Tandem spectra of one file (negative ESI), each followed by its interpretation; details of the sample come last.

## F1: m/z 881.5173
78.958 999 O3P-
152.995 572
255.233 527
241.011 438 C6H10O8P-
279.230 253 C18H31O2-
281.245 240
61.987 238
96.968 223 H2O4P-
303.232 195 C20H31O2-
301.027 130
327.232 97 C22H31O2-
223.001 90
256.238 85
283.267 84
Result: Lipid: PI 38:6 (C47H79O13P, [M-H]-).

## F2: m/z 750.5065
78.958 999 O3P-
303.230 222 C20H31O2-
267.231 205 C17H31O2-
99.925 155
96.968 137 H2O4P-
283.262 115 C18H35O2-
61.988 106
255.232 105 C16H31O2-
226.997 100
241.217 100 C15H29O2-
140.011 93 C2H7NO4P-
152.995 76
304.238 63
281.251 62
Result: PE 17:1_20:4, C42H74NO8P, [M-H]-; phosphatidylethanolamine by its class-specific fragments.

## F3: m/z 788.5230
281.246 999 C18H33O2-
78.958 440 O3P-
140.011 241 C2H7NO4P-
279.231 227 C18H31O2-
327.231 172 C22H31O2-
59.013 164 C2H3O2-
96.959 161
196.038 137
283.237 129
282.251 126
329.247 112 C22H33O2-
253.217 53
229.194 49 C17H25-
280.236 48
Result: PE 40:7, C45H76NO8P, [M-H]-; phosphatidylethanolamine by its class-specific fragments.

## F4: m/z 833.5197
78.958 999 O3P-
255.232 946 C16H31O2-
279.231 798 C18H31O2-
152.994 647
241.011 544 C6H10O8P-
281.246 371 C18H33O2-
283.262 353 C18H35O2-
96.968 171 H2O4P-
301.005 142
553.277 99
391.226 96 C26H31O3-
223.001 87
96.959 83
269.249 83
Result: [M-H]- of PI 16:0_18:2, C43H79O13P (rule-based lipid annotation).

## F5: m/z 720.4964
78.958 999 O3P-
301.218 954
303.232 618 C20H31O2-
140.011 435 C2H7NO4P-
257.227 389 C19H29-
59.013 355 C2H3O2-
436.282 289 C21H43NO6P-
196.038 263
418.271 142 C21H41NO5P-
302.221 139
239.238 136
434.262 95
163.016 89 C5H8O4P-
203.179 89 C15H23-
Result: Likely formula C41H72NO7P ([M-H]-, ion C41H71NO7P-). Class: Glycerophospholipids. (p = 0.90).

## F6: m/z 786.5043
279.232 999 C18H31O2-
78.958 772 O3P-
96.959 345
140.010 290 C2H7NO4P-
281.247 276 C18H33O2-
59.013 248 C2H3O2-
327.231 217 C22H31O2-
196.037 210 C5H11NO5P-
152.995 174
80.964 174
283.242 142 C21H31-
436.280 114 C21H43NO6P-
280.236 113
301.033 110
Result: Fragments are those of a phosphatidylethanolamine. Mass fits PE 18:2_22:6, C45H74NO8P, as [M-H]-.

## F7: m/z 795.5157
281.247 999 C18H33O2-
303.232 462 C20H31O2-
78.958 455 O3P-
152.994 195
279.231 155 C18H31O2-
59.013 121 C2H3O2-
96.959 106
255.232 101 C16H31O2-
305.249 100
282.252 91
304.238 85
140.011 82
301.033 68 C15H9O7-
283.262 59 C18H35O2-
Result: Lipid: PG 18:1_20:4 (C44H77O10P, [M-H]-).

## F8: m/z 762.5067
255.232 999 C16H31O2-
78.958 451 O3P-
281.247 340 C18H33O2-
140.011 294 C2H7NO4P-
327.232 218 C22H31O2-
283.241 179 C21H31-
59.013 172 C2H3O2-
196.038 170
301.219 162
279.233 114
303.232 93
253.218 73
256.237 68
257.227 55 C19H29-
Result: PE 38:6, C43H74NO8P, [M-H]-; phosphatidylethanolamine by its class-specific fragments.

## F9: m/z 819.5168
281.246 999 C18H33O2-
279.232 173 C18H31O2-
78.958 173 O3P-
152.994 140
282.252 109
61.987 98
327.232 82 C22H31O2-
59.013 71 C2H3O2-
96.959 67
283.242 62 C21H31-
301.005 60
116.927 47
280.236 43
281.211 41 C17H29O3-
Result: Fragments are those of a phosphatidylglycerol (or its isomer BMP). Mass fits PG 18:1_22:6, C46H77O10P, as [M-H]-.

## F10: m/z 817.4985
279.232 999 C18H31O2-
116.927 248
78.958 248 O3P-
281.247 232 C18H33O2-
303.232 228 C20H31O2-
152.995 209
59.013 130 C2H3O2-
327.233 122
280.236 92
301.005 80
96.959 70
223.026 63
305.249 57
283.237 52
Result: Level 3: PG 40:8 | C46H75O10P | [M-H]-. Sum composition; the individual chains are not resolved.

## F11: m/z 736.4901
255.232 999 C16H31O2-
78.958 866 O3P-
301.218 357
253.217 310
303.231 308 C20H31O2-
140.011 240 C2H7NO4P-
168.043 166 C4H11NO4P-
59.013 164 C2H3O2-
196.038 135
257.228 129
227.198 89
301.016 72
256.238 69
96.969 66 H2O4P-
Result: Fragments are those of a phosphatidylethanolamine. Mass fits PE 16:1_20:4, C41H72NO8P, as [M-H]-.

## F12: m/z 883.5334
78.958 999 O3P-
281.246 852 C18H33O2-
241.011 584 C6H10O8P-
303.232 439 C20H31O2-
152.994 387
96.968 210 H2O4P-
283.263 177 C18H35O2-
223.001 121
61.987 116
282.252 76
301.005 71
417.244 64
255.232 55 C16H31O2-
242.015 47
Result: Head-group and chain ions give phosphatidylinositol: PI 18:1_20:4, C47H81O13P, [M-H]-.

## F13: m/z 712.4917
279.232 999 C18H31O2-
253.217 831 C16H29O2-
78.958 605 O3P-
227.202 291
277.219 174
281.246 170 C18H33O2-
255.232 169 C16H31O2-
301.027 135
251.201 130 C16H27O2-
140.011 107 C2H7NO4P-
308.306 101
280.236 91
307.297 89 C21H39O-
131.034 80 C5H7O4-
Result: [M-H]- of PE 16:1_18:2, C39H72NO8P (rule-based lipid annotation).

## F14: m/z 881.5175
78.958 999 O3P-
152.994 548
255.231 403 C16H31O2-
241.012 340
61.987 287
301.022 282
281.246 259 C18H33O2-
279.232 213 C18H31O2-
303.232 158 C20H31O2-
474.927 92
226.997 88
109.066 82 C7H9O-
96.959 80
71.979 79
Result: PI 18:2_20:4, C47H79O13P, [M-H]-; phosphatidylinositol by its class-specific fragments.

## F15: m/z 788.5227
281.246 999 C18H33O2-
78.958 392 O3P-
140.010 197 C2H7NO4P-
327.232 186 C22H31O2-
96.959 156
279.232 152 C18H31O2-
283.239 151
282.252 109
196.038 106
59.013 100 C2H3O2-
329.251 81
80.964 63
152.995 57
253.217 53
Result: PE 18:1_22:6, C45H76NO8P, [M-H]-; phosphatidylethanolamine by its class-specific fragments.

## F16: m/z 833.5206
255.232 999 C16H31O2-
279.232 859 C18H31O2-
78.958 809 O3P-
152.995 574
281.247 478 C18H33O2-
241.013 453
283.262 308 C18H35O2-
269.249 235
96.968 165 H2O4P-
96.959 158
301.039 131
223.001 112
280.236 98
140.011 85
Result: Lipid PI 34:2 (C43H79O13P, [M-H]-); chains and positions are not fixed. (p = 0.96).

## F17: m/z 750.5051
78.958 999 O3P-
267.231 182 C17H31O2-
96.968 134 H2O4P-
303.232 132 C20H31O2-
61.987 120
152.995 92
283.262 85 C18H35O2-
281.246 79 C18H33O2-
301.039 78
269.245 60
99.925 58
226.997 57
300.994 57
59.013 56 C2H3O2-
Result: Composition C42H73NO8P-; not identified further. (p = 0.92).

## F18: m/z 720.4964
78.958 999 O3P-
301.218 982
303.231 527 C20H31O2-
140.010 402 C2H7NO4P-
257.226 358 C19H29-
436.280 324 C21H43NO6P-
196.038 322
59.013 307 C2H3O2-
239.237 192 C16H31O-
418.271 135 C21H41NO5P-
302.219 109
163.016 85 C5H8O4P-
203.179 84 C15H23-
259.245 80
Result: Likely formula C41H72NO7P ([M-H]-, ion C41H71NO7P-). (p = 0.92).

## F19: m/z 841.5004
303.231 999 C20H31O2-
78.958 717 O3P-
152.995 497
59.013 239 C2H3O2-
327.230 222 C22H31O2-
283.242 154 C21H31-
61.987 134
281.246 132 C18H33O2-
329.249 105
96.968 92 H2O4P-
301.218 92
301.027 91
229.197 87
259.245 84
Result: Composition C46H75NaO10P-; not identified further. Another ion of the same compound would help confirm this. (p = 0.93).

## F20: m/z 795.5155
281.246 999 C18H33O2-
303.232 504
78.958 473 O3P-
152.995 156
279.231 155 C18H31O2-
96.959 124
59.013 113 C2H3O2-
255.232 104 C16H31O2-
305.249 99
282.252 92
140.011 82
304.238 78
301.033 72 C15H9O7-
283.262 62 C18H35O2-
Result: [M-H]- of PG 18:1_20:4, C44H77O10P (rule-based lipid annotation).

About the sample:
Study organism: Rattus norvegicus
Acquired on: Thermo Q Exactive HF-X Orbitrap
Run details: method: negative ion mode, reversed phase HSS T3; chromatography: Reversed phase; ACQUITY UPLC HSS T3 (100 x 2.1mm,1.8um); material: Rat H9C2 cell line
Title: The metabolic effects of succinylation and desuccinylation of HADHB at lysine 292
